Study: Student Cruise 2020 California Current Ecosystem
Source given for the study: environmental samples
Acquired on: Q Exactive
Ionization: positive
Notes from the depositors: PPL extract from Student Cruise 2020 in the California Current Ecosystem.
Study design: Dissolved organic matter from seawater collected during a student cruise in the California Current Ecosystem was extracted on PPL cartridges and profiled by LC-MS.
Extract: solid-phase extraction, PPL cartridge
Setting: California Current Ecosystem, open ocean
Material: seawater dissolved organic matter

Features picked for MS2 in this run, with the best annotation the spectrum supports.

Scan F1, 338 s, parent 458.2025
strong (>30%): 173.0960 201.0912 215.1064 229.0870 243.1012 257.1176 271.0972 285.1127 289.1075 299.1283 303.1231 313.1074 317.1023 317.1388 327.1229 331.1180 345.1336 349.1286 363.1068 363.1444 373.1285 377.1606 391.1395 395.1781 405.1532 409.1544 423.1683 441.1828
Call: C21H32NO10+; most likely C21H28O10 as [M+NH4]+. No structure assigned.
Peaks:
  173.0960 = C12H13O+
  201.0912 = C13H13O2+
  215.1064 = C14H15O2+
  229.0870 = C14H13O3+
  299.1283 = C18H19O4+
  313.1074 = C18H17O5+
  317.1388 = C18H21O5+
  327.1229 = C19H19O5+
  331.1180 = C18H19O6+
  345.1336 = C19H21O6+
  349.1286 = C18H21O7+
  363.1444 = C19H23O7+
  373.1285 = C20H21O7+
  377.1606 = C20H25O7+
  391.1395 = C20H23O8+

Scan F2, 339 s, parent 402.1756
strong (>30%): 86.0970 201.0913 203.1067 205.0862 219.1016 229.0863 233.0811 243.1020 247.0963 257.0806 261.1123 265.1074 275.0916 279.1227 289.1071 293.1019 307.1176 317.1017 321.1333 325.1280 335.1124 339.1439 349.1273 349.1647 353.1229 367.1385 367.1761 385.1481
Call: Ion formula C18H28NO9+; adduct and structure open.
Peaks:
  201.0913 = C13H13O2+
  203.1067 = C13H15O2+
  205.0862 = C12H13O3+
  219.1016 = C13H15O3+
  243.1020 = C15H15O3+
  257.0806 = C15H13O4+
  261.1123 = C15H17O4+
  265.1074 = C14H17O5+
  275.0916 = C15H15O5+
  279.1227 = C15H19O5+
  289.1071 = C16H17O5+
  293.1019 = C15H17O6+
  307.1176 = C16H19O6+
  321.1333 = C17H21O6+
  339.1439 = C17H23O7+

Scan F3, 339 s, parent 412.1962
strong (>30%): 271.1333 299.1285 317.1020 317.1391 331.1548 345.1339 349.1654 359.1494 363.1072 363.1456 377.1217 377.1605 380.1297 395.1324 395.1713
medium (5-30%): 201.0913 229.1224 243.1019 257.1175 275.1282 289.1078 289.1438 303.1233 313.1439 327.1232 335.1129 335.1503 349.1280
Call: Ion formula C20H30NO8+; adduct and structure open.
Peaks:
  201.0913 = C13H13O2+
  229.1224 = C15H17O2+
  271.1333 = C17H19O3+
  275.1282 = C16H19O4+
  289.1438 = C17H21O4+
  299.1285 = C18H19O4+
  303.1233 = C17H19O5+
  313.1439 = C19H21O4+
  317.1020 = C17H17O6+
  317.1391 = C18H21O5+
  327.1232 = C19H19O5+
  331.1548 = C19H23O5+
  335.1129 = C17H19O7+
  335.1503 = C18H23O6+
  345.1339 = C19H21O6+
  349.1654 = C19H25O6+
  359.1494 = C20H23O6+
  363.1456 = C19H23O7+
  377.1605 = C20H25O7+
  395.1713 = C20H27O8+

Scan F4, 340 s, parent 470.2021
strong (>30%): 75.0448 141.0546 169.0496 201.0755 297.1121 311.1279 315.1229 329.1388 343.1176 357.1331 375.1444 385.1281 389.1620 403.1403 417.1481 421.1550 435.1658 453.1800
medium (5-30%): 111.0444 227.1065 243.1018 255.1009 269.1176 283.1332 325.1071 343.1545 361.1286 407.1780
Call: C22H32NO10+; most likely C22H28O10 as [M+NH4]+. No structure assigned.
Peaks:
  75.0448 = C3H7O2+
  111.0444 = C6H7O2+
  141.0546 = C7H9O3+
  169.0496 = C8H9O4+
  201.0755 = C9H13O5+
  227.1065 = C15H15O2+
  243.1018 = C15H15O3+
  311.1279 = C19H19O4+
  325.1071 = C19H17O5+
  329.1388 = C19H21O5+
  343.1176 = C19H19O6+
  343.1545 = C20H23O5+
  361.1286 = C19H21O7+
  375.1444 = C20H23O7+
  385.1281 = C21H21O7+
  403.1403 = C21H23O8+
  435.1658 = C22H27O9+

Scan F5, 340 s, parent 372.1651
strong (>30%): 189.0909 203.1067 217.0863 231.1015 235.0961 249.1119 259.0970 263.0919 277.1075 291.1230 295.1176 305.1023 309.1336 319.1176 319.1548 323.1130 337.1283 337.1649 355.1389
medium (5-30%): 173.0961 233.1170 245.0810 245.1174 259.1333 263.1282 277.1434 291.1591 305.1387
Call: Ion formula C17H26NO8+; adduct and structure open.
Peaks:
  173.0961 = C12H13O+
  189.0909 = C12H13O2+
  203.1067 = C13H15O2+
  231.1015 = C14H15O3+
  233.1170 = C14H17O3+
  245.0810 = C14H13O4+
  245.1174 = C15H17O3+
  249.1119 = C14H17O4+
  259.0970 = C15H15O4+
  259.1333 = C16H19O3+
  263.0919 = C14H15O5+
  263.1282 = C15H19O4+
  277.1075 = C15H17O5+
  277.1434 = C16H21O4+
  291.1230 = C16H19O5+
  295.1176 = C15H19O6+
  305.1023 = C16H17O6+
  309.1336 = C16H21O6+
  319.1176 = C17H19O6+
  323.1130 = C16H19O7+
  337.1283 = C17H21O7+
  355.1389 = C17H23O8+

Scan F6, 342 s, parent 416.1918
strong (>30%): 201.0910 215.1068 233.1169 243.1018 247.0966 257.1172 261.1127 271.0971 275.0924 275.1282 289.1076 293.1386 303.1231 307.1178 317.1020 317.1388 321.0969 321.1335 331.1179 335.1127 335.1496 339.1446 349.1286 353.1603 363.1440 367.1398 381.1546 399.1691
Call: C19H30NO9+; most likely C19H26O9 as [M+NH4]+. No structure assigned.
Peaks:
  201.0910 = C13H13O2+
  215.1068 = C14H15O2+
  257.1172 = C16H17O3+
  271.0971 = C16H15O4+
  275.1282 = C16H19O4+
  289.1076 = C16H17O5+
  293.1386 = C16H21O5+
  303.1231 = C17H19O5+
  307.1178 = C16H19O6+
  317.1020 = C17H17O6+
  317.1388 = C18H21O5+
  321.0969 = C16H17O7+
  321.1335 = C17H21O6+
  331.1179 = C18H19O6+
  335.1127 = C17H19O7+
  335.1496 = C18H23O6+
  339.1446 = C17H23O7+
  349.1286 = C18H21O7+
  353.1603 = C18H25O7+
  363.1440 = C19H23O7+
  367.1398 = C18H23O8+
  381.1546 = C19H25O8+

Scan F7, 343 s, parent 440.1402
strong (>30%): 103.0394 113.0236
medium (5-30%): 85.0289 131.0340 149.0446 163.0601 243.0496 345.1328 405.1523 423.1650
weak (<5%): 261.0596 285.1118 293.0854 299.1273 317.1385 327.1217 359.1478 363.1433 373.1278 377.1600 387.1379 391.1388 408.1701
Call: C16H26NO13+; most likely C16H22O13 as [M+NH4]+. No structure assigned.
Peaks:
  85.0289 = C4H5O2+
  103.0394 = C4H7O3+
  113.0236 = C5H5O3+
  131.0340 = C5H7O4+
  149.0446 = C5H9O5+
  163.0601 = C6H11O5+

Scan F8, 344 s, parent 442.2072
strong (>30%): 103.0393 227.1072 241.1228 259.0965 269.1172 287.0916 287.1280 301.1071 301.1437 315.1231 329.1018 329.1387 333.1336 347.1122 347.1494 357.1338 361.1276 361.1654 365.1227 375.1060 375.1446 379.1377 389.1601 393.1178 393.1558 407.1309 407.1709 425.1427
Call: C21H32NO9+; most likely C21H28O9 as [M+NH4]+. No structure assigned.
Peaks:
  103.0393 = C4H7O3+
  227.1072 = C15H15O2+
  241.1228 = C16H17O2+
  301.1437 = C18H21O4+
  315.1231 = C18H19O5+
  329.1387 = C19H21O5+
  333.1336 = C18H21O6+
  347.1494 = C19H23O6+
  357.1338 = C20H21O6+
  361.1654 = C20H25O6+
  375.1446 = C20H23O7+
  389.1601 = C21H25O7+
  393.1558 = C20H25O8+
  407.1709 = C21H27O8+

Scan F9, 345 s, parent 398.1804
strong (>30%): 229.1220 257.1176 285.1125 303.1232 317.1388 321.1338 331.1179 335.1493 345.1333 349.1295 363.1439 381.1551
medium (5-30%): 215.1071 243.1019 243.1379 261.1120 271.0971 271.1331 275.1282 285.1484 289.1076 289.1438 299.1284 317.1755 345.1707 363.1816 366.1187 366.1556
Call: Ion formula C19H28NO8+; adduct and structure open.
Peaks:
  215.1071 = C14H15O2+
  229.1220 = C15H17O2+
  243.1379 = C16H19O2+
  257.1176 = C16H17O3+
  261.1120 = C15H17O4+
  271.0971 = C16H15O4+
  271.1331 = C17H19O3+
  275.1282 = C16H19O4+
  285.1125 = C17H17O4+
  285.1484 = C18H21O3+
  289.1076 = C16H17O5+
  289.1438 = C17H21O4+
  299.1284 = C18H19O4+
  303.1232 = C17H19O5+
  317.1388 = C18H21O5+
  321.1338 = C17H21O6+
  331.1179 = C18H19O6+
  335.1493 = C18H23O6+
  345.1333 = C19H21O6+
  349.1295 = C18H21O7+
  363.1439 = C19H23O7+
  366.1556 = C18H24NO7+
  381.1551 = C19H25O8+

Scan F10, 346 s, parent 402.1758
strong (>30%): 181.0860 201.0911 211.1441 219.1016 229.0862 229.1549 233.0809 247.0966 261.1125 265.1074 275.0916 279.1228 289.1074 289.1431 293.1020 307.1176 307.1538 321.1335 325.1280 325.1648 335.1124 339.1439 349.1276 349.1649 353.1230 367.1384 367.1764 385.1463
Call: C18H28NO9+; most likely C18H24O9 as [M+NH4]+. No structure assigned.
Peaks:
  181.0860 = C10H13O3+
  201.0911 = C13H13O2+
  219.1016 = C13H15O3+
  261.1125 = C15H17O4+
  265.1074 = C14H17O5+
  275.0916 = C15H15O5+
  279.1228 = C15H19O5+
  289.1074 = C16H17O5+
  293.1020 = C15H17O6+
  307.1176 = C16H19O6+
  321.1335 = C17H21O6+
  325.1648 = C17H25O6+
  339.1439 = C17H23O7+

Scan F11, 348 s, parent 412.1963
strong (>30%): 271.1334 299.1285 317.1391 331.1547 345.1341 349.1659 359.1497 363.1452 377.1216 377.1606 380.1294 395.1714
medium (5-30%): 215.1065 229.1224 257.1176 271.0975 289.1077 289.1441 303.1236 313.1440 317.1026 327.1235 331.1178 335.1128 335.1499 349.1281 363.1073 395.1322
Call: C20H30NO8+; most likely C20H26O8 as [M+NH4]+. No structure assigned.
Peaks:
  215.1065 = C14H15O2+
  229.1224 = C15H17O2+
  271.1334 = C17H19O3+
  289.1441 = C17H21O4+
  299.1285 = C18H19O4+
  303.1236 = C17H19O5+
  313.1440 = C19H21O4+
  317.1026 = C17H17O6+
  317.1391 = C18H21O5+
  327.1235 = C19H19O5+
  331.1178 = C18H19O6+
  331.1547 = C19H23O5+
  335.1128 = C17H19O7+
  335.1499 = C18H23O6+
  345.1341 = C19H21O6+
  349.1659 = C19H25O6+
  359.1497 = C20H23O6+
  363.1452 = C19H23O7+
  377.1606 = C20H25O7+
  395.1714 = C20H27O8+

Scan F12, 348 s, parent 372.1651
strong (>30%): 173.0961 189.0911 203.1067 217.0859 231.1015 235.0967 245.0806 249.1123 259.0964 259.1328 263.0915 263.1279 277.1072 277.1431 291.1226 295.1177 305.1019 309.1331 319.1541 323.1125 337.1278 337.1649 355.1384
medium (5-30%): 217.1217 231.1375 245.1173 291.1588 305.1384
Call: Ion formula C17H26NO8+; adduct and structure open.
Peaks:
  173.0961 = C12H13O+
  189.0911 = C12H13O2+
  203.1067 = C13H15O2+
  231.1015 = C14H15O3+
  235.0967 = C13H15O4+
  245.0806 = C14H13O4+
  245.1173 = C15H17O3+
  249.1123 = C14H17O4+
  259.0964 = C15H15O4+
  259.1328 = C16H19O3+
  263.0915 = C14H15O5+
  263.1279 = C15H19O4+
  277.1072 = C15H17O5+
  291.1226 = C16H19O5+
  295.1177 = C15H19O6+
  305.1019 = C16H17O6+
  323.1125 = C16H19O7+

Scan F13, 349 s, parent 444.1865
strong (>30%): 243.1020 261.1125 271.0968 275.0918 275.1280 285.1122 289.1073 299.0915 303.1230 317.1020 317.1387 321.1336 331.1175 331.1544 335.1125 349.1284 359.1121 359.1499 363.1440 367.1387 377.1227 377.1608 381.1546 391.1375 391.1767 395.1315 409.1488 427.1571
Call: C20H30NO10+; most likely C20H26O10 as [M+NH4]+. No structure assigned.
Peaks:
  243.1020 = C15H15O3+
  261.1125 = C15H17O4+
  275.1280 = C16H19O4+
  285.1122 = C17H17O4+
  299.0915 = C17H15O5+
  303.1230 = C17H19O5+
  317.1020 = C17H17O6+
  317.1387 = C18H21O5+
  321.1336 = C17H21O6+
  331.1544 = C19H23O5+
  335.1125 = C17H19O7+
  349.1284 = C18H21O7+
  363.1440 = C19H23O7+
  367.1387 = C18H23O8+
  381.1546 = C19H25O8+

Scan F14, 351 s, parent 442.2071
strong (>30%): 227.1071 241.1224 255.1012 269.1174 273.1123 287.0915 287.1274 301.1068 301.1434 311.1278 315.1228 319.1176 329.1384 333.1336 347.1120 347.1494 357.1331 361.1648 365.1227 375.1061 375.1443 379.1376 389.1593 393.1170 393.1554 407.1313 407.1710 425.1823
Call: C21H32NO9+; most likely C21H28O9 as [M+NH4]+. No structure assigned.
Peaks:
  227.1071 = C15H15O2+
  241.1224 = C16H17O2+
  301.1434 = C18H21O4+
  311.1278 = C19H19O4+
  315.1228 = C18H19O5+
  329.1384 = C19H21O5+
  333.1336 = C18H21O6+
  347.1494 = C19H23O6+
  361.1648 = C20H25O6+
  375.1443 = C20H23O7+
  393.1554 = C20H25O8+
  407.1710 = C21H27O8+
  425.1823 = C21H29O9+

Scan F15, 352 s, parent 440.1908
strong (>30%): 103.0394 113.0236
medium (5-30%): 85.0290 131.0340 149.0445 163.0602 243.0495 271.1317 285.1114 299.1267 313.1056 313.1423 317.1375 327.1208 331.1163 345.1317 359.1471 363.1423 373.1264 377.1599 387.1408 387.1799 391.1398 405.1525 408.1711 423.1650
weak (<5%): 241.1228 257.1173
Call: C21H30NO9+; most likely C21H26O9 as [M+NH4]+. No structure assigned.
Peaks:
  85.0290 = C4H5O2+
  103.0394 = C4H7O3+
  113.0236 = C5H5O3+
  131.0340 = C5H7O4+
  149.0445 = C5H9O5+
  163.0602 = C6H11O5+
  241.1228 = C16H17O2+
  257.1173 = C16H17O3+
  377.1599 = C20H25O7+
  391.1398 = C20H23O8+
  423.1650 = C21H27O9+

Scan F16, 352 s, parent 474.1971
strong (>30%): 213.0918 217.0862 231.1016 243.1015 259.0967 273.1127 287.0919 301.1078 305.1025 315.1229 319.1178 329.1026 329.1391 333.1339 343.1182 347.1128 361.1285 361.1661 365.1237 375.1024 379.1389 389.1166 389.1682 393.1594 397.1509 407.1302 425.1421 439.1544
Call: Ion formula C21H32NO11+; adduct and structure open.
Peaks:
  213.0918 = C14H13O2+
  217.0862 = C13H13O3+
  231.1016 = C14H15O3+
  243.1015 = C15H15O3+
  259.0967 = C15H15O4+
  315.1229 = C18H19O5+
  329.1026 = C18H17O6+
  329.1391 = C19H21O5+
  333.1339 = C18H21O6+
  343.1182 = C19H19O6+
  347.1128 = C18H19O7+
  361.1285 = C19H21O7+
  361.1661 = C20H25O6+
  365.1237 = C18H21O8+
  379.1389 = C19H23O8+
  389.1682 = C17H27NO9+•
  397.1509 = C19H25O9+

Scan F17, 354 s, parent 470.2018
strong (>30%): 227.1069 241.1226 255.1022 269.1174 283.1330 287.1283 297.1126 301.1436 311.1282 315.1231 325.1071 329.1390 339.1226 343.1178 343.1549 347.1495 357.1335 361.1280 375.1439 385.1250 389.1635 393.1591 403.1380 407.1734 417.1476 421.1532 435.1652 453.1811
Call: C22H32NO10+; most likely C22H28O10 as [M+NH4]+. No structure assigned.
Peaks:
  227.1069 = C15H15O2+
  241.1226 = C16H17O2+
  255.1022 = C16H15O3+
  287.1283 = C17H19O4+
  301.1436 = C18H21O4+
  311.1282 = C19H19O4+
  325.1071 = C19H17O5+
  329.1390 = C19H21O5+
  343.1178 = C19H19O6+
  343.1549 = C20H23O5+
  347.1495 = C19H23O6+
  357.1335 = C20H21O6+
  375.1439 = C20H23O7+
  435.1652 = C22H27O9+

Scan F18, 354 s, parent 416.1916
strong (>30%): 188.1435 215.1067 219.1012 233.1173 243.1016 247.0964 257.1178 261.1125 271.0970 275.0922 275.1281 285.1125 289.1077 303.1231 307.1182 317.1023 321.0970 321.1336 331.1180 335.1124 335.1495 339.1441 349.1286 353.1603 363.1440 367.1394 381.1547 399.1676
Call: Ion formula C19H30NO9+; adduct and structure open.
Peaks:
  188.1435 = C13H18N+
  215.1067 = C14H15O2+
  233.1173 = C14H17O3+
  257.1178 = C16H17O3+
  271.0970 = C16H15O4+
  275.1281 = C16H19O4+
  285.1125 = C17H17O4+
  289.1077 = C16H17O5+
  303.1231 = C17H19O5+
  307.1182 = C16H19O6+
  317.1023 = C17H17O6+
  321.0970 = C16H17O7+
  321.1336 = C17H21O6+
  331.1180 = C18H19O6+
  335.1495 = C18H23O6+
  339.1441 = C17H23O7+
  349.1286 = C18H21O7+
  353.1603 = C18H25O7+
  363.1440 = C19H23O7+
  367.1394 = C18H23O8+
  381.1547 = C19H25O8+

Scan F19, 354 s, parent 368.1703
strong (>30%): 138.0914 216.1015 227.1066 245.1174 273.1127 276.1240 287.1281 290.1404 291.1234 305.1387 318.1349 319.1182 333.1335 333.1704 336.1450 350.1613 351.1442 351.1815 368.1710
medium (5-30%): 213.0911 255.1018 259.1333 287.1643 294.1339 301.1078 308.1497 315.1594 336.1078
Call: Ion formula C18H26NO7+; adduct and structure open.
Peaks:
  227.1066 = C15H15O2+
  245.1174 = C15H17O3+
  255.1018 = C16H15O3+
  259.1333 = C16H19O3+
  273.1127 = C16H17O4+
  276.1240 = C15H18NO4+
  287.1281 = C17H19O4+
  290.1404 = C16H20NO4+
  291.1234 = C16H19O5+
  294.1339 = C15H20NO5+
  301.1078 = C17H17O5+
  305.1387 = C17H21O5+
  308.1497 = C16H22NO5+
  318.1349 = C17H20NO5+
  319.1182 = C17H19O6+
  333.1335 = C18H21O6+
  336.1450 = C17H22NO6+
  350.1613 = C18H24NO6+
  351.1442 = C18H23O7+
  368.1710 = C18H26NO7+ (precursor)

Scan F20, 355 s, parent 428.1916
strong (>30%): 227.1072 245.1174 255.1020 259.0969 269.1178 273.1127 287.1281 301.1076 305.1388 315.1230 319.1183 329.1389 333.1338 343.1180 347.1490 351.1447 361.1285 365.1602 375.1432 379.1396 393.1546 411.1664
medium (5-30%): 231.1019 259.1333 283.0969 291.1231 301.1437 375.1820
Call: C20H30NO9+; most likely C20H26O9 as [M+NH4]+. No structure assigned.
Peaks:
  227.1072 = C15H15O2+
  231.1019 = C14H15O3+
  245.1174 = C15H17O3+
  259.1333 = C16H19O3+
  269.1178 = C17H17O3+
  283.0969 = C17H15O4+
  287.1281 = C17H19O4+
  291.1231 = C16H19O5+
  301.1076 = C17H17O5+
  301.1437 = C18H21O4+
  305.1388 = C17H21O5+
  315.1230 = C18H19O5+
  319.1183 = C17H19O6+
  329.1389 = C19H21O5+
  333.1338 = C18H21O6+
  343.1180 = C19H19O6+
  347.1490 = C19H23O6+
  351.1447 = C18H23O7+
  361.1285 = C19H21O7+
  365.1602 = C19H25O7+
  379.1396 = C19H23O8+
  393.1546 = C20H25O8+
  411.1664 = C20H27O9+

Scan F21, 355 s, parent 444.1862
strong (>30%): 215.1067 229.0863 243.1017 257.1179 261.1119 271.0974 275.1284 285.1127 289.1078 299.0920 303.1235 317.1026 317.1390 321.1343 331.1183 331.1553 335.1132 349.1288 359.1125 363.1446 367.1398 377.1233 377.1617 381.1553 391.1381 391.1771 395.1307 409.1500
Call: C20H30NO10+; most likely C20H26O10 as [M+NH4]+. No structure assigned.
Peaks:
  215.1067 = C14H15O2+
  229.0863 = C14H13O3+
  243.1017 = C15H15O3+
  261.1119 = C15H17O4+
  275.1284 = C16H19O4+
  285.1127 = C17H17O4+
  299.0920 = C17H15O5+
  303.1235 = C17H19O5+
  317.1026 = C17H17O6+
  317.1390 = C18H21O5+
  321.1343 = C17H21O6+
  331.1183 = C18H19O6+
  331.1553 = C19H23O5+
  335.1132 = C17H19O7+
  349.1288 = C18H21O7+
  359.1125 = C19H19O7+
  363.1446 = C19H23O7+
  367.1398 = C18H23O8+
  377.1233 = C19H21O8+
  381.1553 = C19H25O8+
  409.1500 = C20H25O9+

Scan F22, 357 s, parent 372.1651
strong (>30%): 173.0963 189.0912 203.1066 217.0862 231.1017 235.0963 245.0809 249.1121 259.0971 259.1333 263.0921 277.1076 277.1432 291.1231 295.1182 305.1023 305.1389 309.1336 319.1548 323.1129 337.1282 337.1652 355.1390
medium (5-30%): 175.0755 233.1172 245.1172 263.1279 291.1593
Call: Ion formula C17H26NO8+; adduct and structure open.
Peaks:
  173.0963 = C12H13O+
  175.0755 = C11H11O2+
  189.0912 = C12H13O2+
  203.1066 = C13H15O2+
  231.1017 = C14H15O3+
  233.1172 = C14H17O3+
  235.0963 = C13H15O4+
  245.0809 = C14H13O4+
  245.1172 = C15H17O3+
  249.1121 = C14H17O4+
  259.0971 = C15H15O4+
  259.1333 = C16H19O3+
  263.0921 = C14H15O5+
  263.1279 = C15H19O4+
  277.1076 = C15H17O5+
  291.1231 = C16H19O5+
  295.1182 = C15H19O6+
  305.1023 = C16H17O6+
  309.1336 = C16H21O6+
  323.1129 = C16H19O7+
  337.1282 = C17H21O7+
  355.1390 = C17H23O8+
